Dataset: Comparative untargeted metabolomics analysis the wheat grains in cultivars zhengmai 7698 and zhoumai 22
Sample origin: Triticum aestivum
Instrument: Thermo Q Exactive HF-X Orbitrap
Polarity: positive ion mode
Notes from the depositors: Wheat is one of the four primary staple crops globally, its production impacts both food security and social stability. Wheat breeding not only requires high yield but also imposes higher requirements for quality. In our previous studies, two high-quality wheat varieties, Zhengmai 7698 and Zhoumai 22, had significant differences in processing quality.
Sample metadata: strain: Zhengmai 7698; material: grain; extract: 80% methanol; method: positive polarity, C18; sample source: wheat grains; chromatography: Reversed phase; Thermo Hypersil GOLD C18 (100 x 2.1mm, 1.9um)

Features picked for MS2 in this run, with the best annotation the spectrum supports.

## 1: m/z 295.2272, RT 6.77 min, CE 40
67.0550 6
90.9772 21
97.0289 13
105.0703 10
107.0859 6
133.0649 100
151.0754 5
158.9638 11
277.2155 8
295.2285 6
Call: The ion is C18H31O3+.
Peak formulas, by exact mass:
- 67.0550 C5H7+
- 97.0289 C5H5O2+
- 105.0703 C8H9+
- 107.0859 C8H11+
- 133.0649 C9H9O+
- 151.0754 C9H11O2+
- 295.2285 C18H31O3+ precursor

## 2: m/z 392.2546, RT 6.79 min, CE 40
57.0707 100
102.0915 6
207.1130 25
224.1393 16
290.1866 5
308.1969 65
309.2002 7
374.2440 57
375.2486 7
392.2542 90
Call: Likely formula C21H33N3O4 ([M+H]+, ion C21H34N3O4+).
Ranked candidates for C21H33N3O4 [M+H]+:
- CC(C)(C)C(=O)Nc1cc(NC(=O)C(C)(C)C)c(O)c(NC(=O)C(C)(C)C)c1 (in silico): 19%
- other: 81%
Peak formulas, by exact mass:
- 57.0707 C4H9+
- 102.0915 C5H12NO+
- 207.1130 C11H15N2O2+
- 224.1393 C11H18N3O2+
- 290.1866 C16H24N3O2+
- 308.1969 C16H26N3O3+
- 374.2440 C21H32N3O3+
- 392.2542 C21H34N3O4+ precursor

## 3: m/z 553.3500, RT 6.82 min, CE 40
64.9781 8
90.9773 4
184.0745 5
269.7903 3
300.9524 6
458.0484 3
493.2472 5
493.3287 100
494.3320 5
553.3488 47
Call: Likely formula C32H50O6 ([M+Na]+, ion C32H50NaO6+).
Peak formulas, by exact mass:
- 493.3287 C30H46NaO4+
- 553.3488 C32H50NaO6+ precursor
